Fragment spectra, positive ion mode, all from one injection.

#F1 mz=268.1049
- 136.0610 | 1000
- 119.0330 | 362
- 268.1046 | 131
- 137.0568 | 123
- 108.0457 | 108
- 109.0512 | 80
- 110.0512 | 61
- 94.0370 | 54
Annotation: Likely formula C10H13N5O4 ([M+H]+, ion C10H14N5O4+). Class: Purine nucleosides. Confidence 0.98. Observed at 2.0 min.
Possible structures for C10H13N5O4 [M+H]+ (probability): Adenosine, Nc1ncnc2c1ncn2C1OC(CO)C(O)C1O, p=0.30; Nc1ncnc2c1ncn2C(CO)OC(C=O)CO, p=0.05; 4-(6-aminopurin-9-yl)-2-(hydroxymethyl)oxolane-3,4-diol, Nc1ncnc2c1ncn2C1(O)COC(CO)C1O, p=0.05; 2-(hydroxymethyl)-5-(2-imino-1H-purin-9-yl)oxolane-3,4-diol, N=c1nc2c(c[nH]1)ncn2C1OC(CO)C(O)C1O, p=0.03; something else, p=0.57
Fragment ions: 108.0457 C6H6NO+; 109.0512 C4H5N4+; 136.0610 C5H6N5+; 137.0568 C3H9N2O4+; 268.1046 precursor

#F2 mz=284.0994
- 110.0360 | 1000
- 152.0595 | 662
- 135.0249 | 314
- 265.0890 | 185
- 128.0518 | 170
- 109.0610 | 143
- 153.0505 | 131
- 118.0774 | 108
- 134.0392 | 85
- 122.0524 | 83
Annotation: Likely formula C10H13N5O5 ([M+H]+, ion C10H14N5O5+). Class: Purine nucleosides. Confidence 0.98. Observed at 2.7 min.
Possible structures for C10H13N5O5 [M+H]+ (probability): Guanosine, Nc1nc2c(ncn2C2OC(CO)C(O)C2O)c(=O)[nH]1, p=0.26; Nc1nc2c(ncn2C2(O)COC(CO)C2O)c(=O)[nH]1, p=0.08; Nc1nc2c(ncn2C2(O)C(O)COC2CO)c(=O)[nH]1, p=0.05; something else, p=0.61
Fragment ions: 109.0610 C2H9N2O3+; 153.0505 C3H9N2O5+

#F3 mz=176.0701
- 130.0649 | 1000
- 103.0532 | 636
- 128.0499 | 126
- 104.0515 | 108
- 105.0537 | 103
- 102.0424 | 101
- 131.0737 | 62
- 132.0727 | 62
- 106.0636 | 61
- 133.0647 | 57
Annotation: Likely formula C10H9NO2 ([M+H]+, ion C10H10NO2+). Confidence 0.98. Observed at 4.3 min.
Fragment ions: 103.0532 C8H7+ (loss of C2H3NO2); 106.0636 C7H8N+ (loss of C3H2O2); 128.0499 C9H6N+ (loss of CH4O2); 130.0649 C9H8N+ (loss of CH2O2); 133.0647 C9H9O+ (loss of HNCO)

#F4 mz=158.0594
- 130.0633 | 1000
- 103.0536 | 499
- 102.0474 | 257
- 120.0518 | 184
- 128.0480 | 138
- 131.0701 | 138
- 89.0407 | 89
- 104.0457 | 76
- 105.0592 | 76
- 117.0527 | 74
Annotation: Composition C10H8NO+; not identified further. This ion alone may not settle the call. Confidence 0.95. Observed at 4.3 min.
Fragment ions: 103.0536 C8H7+ (loss of C2HNO); 128.0480 C9H6N+ (loss of CH2O); 130.0633 C9H8N+ (loss of CO)

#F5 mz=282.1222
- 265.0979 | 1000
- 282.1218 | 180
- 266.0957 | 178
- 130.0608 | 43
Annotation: Composition C16H16N3O2+; not identified further. Confidence 0.97. Observed at 6.2 min.
Fragment ions: 130.0608 C4H8N3O2+; 265.0979 C16H13N2O2+ (loss of NH3); 282.1218 precursor

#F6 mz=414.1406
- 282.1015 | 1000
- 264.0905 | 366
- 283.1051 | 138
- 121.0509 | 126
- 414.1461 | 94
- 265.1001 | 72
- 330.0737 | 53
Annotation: Likely formula C16H23N5O6S ([M+H]+, ion C16H24N5O6S+). Confidence 0.93. Observed at 6.4 min.
Fragment ions: 121.0509 C5H5N4+; 265.1001 C13H17N2O2S+; 282.1015 C11H16N5O2S+; 330.0737 C12H16N3O6S+ (loss of C4H8N2); 414.1461 precursor

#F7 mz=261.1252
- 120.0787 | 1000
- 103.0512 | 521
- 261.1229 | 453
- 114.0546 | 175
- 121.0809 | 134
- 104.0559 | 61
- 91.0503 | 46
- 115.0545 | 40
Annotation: Best ion formula, uncertain: C14H17N2O3+. Confidence 0.79. Observed at 7.3 min.
Fragment ions: 91.0503 C2H7N2O2+; 103.0512 C3H7N2O2+; 114.0546 C5H8NO2+; 115.0545 C9H7+; 120.0787 C8H10N+; 261.1229 precursor

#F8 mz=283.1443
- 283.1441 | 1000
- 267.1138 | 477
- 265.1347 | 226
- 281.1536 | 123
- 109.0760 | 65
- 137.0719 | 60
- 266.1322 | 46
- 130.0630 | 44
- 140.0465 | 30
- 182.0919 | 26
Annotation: Likely formula C17H18N2O2 ([M+H]+, ion C17H19N2O2+). Confidence 0.92. Observed at 8.9 min.
Fragment ions: 109.0760 C6H9N2+; 130.0630 C9H8N+; 137.0719 C7H9N2O+; 265.1347 C17H17N2O+ (loss of H2O); 267.1138 C16H15N2O2+ (loss of CH4); 283.1441 precursor

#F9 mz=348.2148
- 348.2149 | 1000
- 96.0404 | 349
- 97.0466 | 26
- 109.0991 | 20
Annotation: Composition C18H31NNaO4+; not identified further. Confidence 0.92. Observed at 10.6 min.
Fragment ions: 96.0404 C3H7NNaO+; 348.2149 precursor

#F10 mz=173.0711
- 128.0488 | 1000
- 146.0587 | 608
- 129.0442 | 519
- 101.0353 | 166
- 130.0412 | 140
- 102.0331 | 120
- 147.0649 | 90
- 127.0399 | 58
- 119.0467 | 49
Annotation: Likely formula C10H8N2O ([M+H]+, ion C10H9N2O+). Confidence 0.98. Observed at 10.9 min.
Possible structures for C10H8N2O [M+H]+ (probability): quinoline-2-carboxamide, NC(=O)c1ccc2ccccc2n1, p=0.21; isoquinoline-1-carboxamide, NC(=O)c1nccc2ccccc12, p=0.09; something else, p=0.70
Fragment ions: 102.0331 C7H4N+ (loss of C3H5NO); 119.0467 C8H7O+ (loss of C2H2N2); 128.0488 C9H6N+ (loss of CH3NO); 129.0442 C8H5N2+ (loss of C2H4O); 146.0587 C9H8NO+ (loss of HCN)

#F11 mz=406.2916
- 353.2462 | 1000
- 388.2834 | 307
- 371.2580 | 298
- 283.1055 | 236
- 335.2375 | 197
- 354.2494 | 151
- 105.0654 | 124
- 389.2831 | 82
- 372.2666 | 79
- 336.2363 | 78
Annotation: Composition C24H40NO4+; not identified further. Class: Steroids and steroid derivatives. Confidence 1.00. Observed at 11.7 min.
Possible structures (probability): CC(CCC(N)=O)C1CCC2C3C(O)CC4CC(O)CCC4(C)C3CC(=O)C12C as [M+H]+, p=0.18; CC(CCC(=O)O)C1CCC2C3C(O)CC4CC(N)CCC4(C)C3CC(=O)C12C as [M+H]+, p=0.11; 3,12-Diketocholanic acid, CC(CCC(=O)O)C1CCC2C3CCC4CC(=O)CCC4(C)C3CC(=O)C12C as [M+NH4]+, p=0.04; something else, p=0.67
Fragment ions: 335.2375 C24H31O+ (loss of H9NO3); 353.2462 C24H33O2+ (loss of 2 H2O + NH3); 371.2580 C24H35O3+ (loss of H2O + NH3); 388.2834 C24H38NO3+ (loss of H2O)

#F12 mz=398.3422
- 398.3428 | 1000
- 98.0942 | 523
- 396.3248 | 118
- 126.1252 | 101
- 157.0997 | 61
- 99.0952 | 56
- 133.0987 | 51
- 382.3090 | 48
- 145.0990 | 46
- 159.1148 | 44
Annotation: Composition C27H44NO+; not identified further. Class: Steroids and steroid derivatives. Confidence 0.99. Observed at 13.0 min.
Fragment ions: 98.0942 C6H12N+; 133.0987 C10H13+; 145.0990 C11H13+; 157.0997 C12H13+; 159.1148 C12H15+; 382.3090 C26H40NO+ (loss of CH4); 398.3428 precursor

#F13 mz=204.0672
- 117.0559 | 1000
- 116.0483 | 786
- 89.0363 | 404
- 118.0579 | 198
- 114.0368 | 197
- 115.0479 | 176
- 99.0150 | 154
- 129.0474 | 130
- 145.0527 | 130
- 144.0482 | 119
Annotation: Likely formula C11H9NO3 ([M+H]+, ion C11H10NO3+). Confidence 0.91. Observed at 13.2 min.
Possible structures for C11H9NO3 [M+H]+ (probability): 2-methyl-1-oxo-1,2-dihydroisoquinoline-4-carboxylic acid, Cn1cc(C(=O)O)c2ccccc2c1=O, p=0.14; something else, p=0.86
Fragment ions: 89.0363 C7H5+; 116.0483 C8H6N+ (loss of C3H4O3)

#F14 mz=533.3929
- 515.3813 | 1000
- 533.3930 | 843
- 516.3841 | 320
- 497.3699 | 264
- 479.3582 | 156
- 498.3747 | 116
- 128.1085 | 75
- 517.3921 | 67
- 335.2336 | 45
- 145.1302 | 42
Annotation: Likely formula C31H52N2O5 ([M+H]+, ion C31H53N2O5+). Class: Steroids and steroid derivatives. Confidence 0.93. Observed at 13.7 min.
Possible structures for C31H52N2O5 [M+H]+ (probability): CC(=O)NCCCCCNC(=O)CCC(C)C1CCC2C3C(=O)CC4CC(O)CCC4(C)C3CC(O)C12C (in silico), p=0.19; something else, p=0.81
Fragment ions: 335.2336 C19H31N2O3+; 479.3582 C31H47N2O2+ (loss of 3 H2O); 497.3699 C31H49N2O3+ (loss of 2 H2O); 515.3813 C31H51N2O4+ (loss of H2O); 533.3930 precursor

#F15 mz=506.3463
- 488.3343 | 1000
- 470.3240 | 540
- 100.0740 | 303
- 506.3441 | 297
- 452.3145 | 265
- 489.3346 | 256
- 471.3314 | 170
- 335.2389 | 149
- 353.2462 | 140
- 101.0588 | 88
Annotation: Likely formula C29H47NO6 ([M+H]+, ion C29H48NO6+). Class: Steroids and steroid derivatives. Confidence 0.94. Observed at 13.8 min.
Fragment ions: 100.0740 C5H10NO+; 101.0588 C5H9O2+; 335.2389 C17H35O6+; 452.3145 C29H42NO3+ (loss of 3 H2O); 470.3240 C29H44NO4+ (loss of 2 H2O); 488.3343 C29H46NO5+ (loss of H2O); 506.3441 precursor

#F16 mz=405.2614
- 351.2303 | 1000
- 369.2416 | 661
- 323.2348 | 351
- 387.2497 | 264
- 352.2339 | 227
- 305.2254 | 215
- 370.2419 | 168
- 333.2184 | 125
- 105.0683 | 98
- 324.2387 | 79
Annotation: Neutral formula C24H36O5 ([M+H]+); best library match 3a-7,12-diketo-cholanic-acid, SMILES CC(CCC(=O)O)C1CCC2C3C(=O)CC4CC(O)CCC4(C)C3CC(=O)C12C. Stereochemistry is not determined. Observed at 14.0 min.
Fragment ions: 305.2254 C23H29+; 323.2348 C23H31O+ (loss of CH6O4); 333.2184 C24H29O+ (loss of H8O4); 351.2303 C24H31O2+ (loss of 3 H2O); 369.2416 C24H33O3+ (loss of 2 H2O); 387.2497 C24H35O4+ (loss of H2O)

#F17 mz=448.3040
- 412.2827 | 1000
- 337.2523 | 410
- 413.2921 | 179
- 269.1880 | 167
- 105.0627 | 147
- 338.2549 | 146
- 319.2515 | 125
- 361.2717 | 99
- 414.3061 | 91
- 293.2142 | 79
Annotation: Composition C26H42NO5+; not identified further. Class: Steroids and steroid derivatives. Confidence 0.90. Observed at 14.3 min.
Fragment ions: 269.1880 C19H25O+; 337.2523 C24H33O+; 361.2717 C23H37O3+ (loss of C3H5NO2); 412.2827 C26H38NO3+ (loss of 2 H2O)

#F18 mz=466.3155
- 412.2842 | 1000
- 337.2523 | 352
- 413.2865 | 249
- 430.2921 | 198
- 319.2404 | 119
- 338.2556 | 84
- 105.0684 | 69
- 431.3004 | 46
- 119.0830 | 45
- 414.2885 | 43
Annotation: Composition C26H44NO6+; not identified further. Class: Steroids and steroid derivatives. Confidence 1.00. Observed at 14.4 min.
Fragment ions: 105.0684 C8H9+; 319.2404 C24H31+; 337.2523 C24H33O+; 412.2842 C26H38NO3+ (loss of 3 H2O); 430.2921 C26H40NO4+ (loss of 2 H2O)

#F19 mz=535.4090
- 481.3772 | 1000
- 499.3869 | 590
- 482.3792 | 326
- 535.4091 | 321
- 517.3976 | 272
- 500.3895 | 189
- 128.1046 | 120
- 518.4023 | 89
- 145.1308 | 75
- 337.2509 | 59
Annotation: Composition C31H55N2O5+; not identified further. Class: Steroids and steroid derivatives. Confidence 1.00. Observed at 14.8 min.
Fragment ions: 128.1046 C7H14NO+; 337.2509 C19H33N2O3+; 481.3772 C31H49N2O2+ (loss of 3 H2O); 499.3869 C31H51N2O3+ (loss of 2 H2O); 517.3976 C31H53N2O4+ (loss of H2O); 535.4091 precursor

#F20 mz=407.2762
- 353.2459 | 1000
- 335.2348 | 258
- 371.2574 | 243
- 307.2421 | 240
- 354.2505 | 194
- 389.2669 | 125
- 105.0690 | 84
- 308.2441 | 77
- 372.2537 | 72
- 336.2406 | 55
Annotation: Composition C24H39O5+; not identified further. Class: Steroids and steroid derivatives. Confidence 1.00. Observed at 15.1 min.
Fragment ions: 105.0690 C8H9+; 307.2421 C23H31+; 335.2348 C24H31O+ (loss of H8O4); 353.2459 C24H33O2+ (loss of 3 H2O); 371.2574 C24H35O3+ (loss of 2 H2O); 389.2669 C24H37O4+ (loss of H2O)

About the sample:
Sample origin: Bacillus subtilis
Acquired on: micrOTOF-Q II
Sample: material: bacterial culture extract; extract: ethyl acetate; method: C18 reverse phase, ESI positive, micrOTOF-Q II; medium: A1 liquid medium; insecticidal activity class: A
Title: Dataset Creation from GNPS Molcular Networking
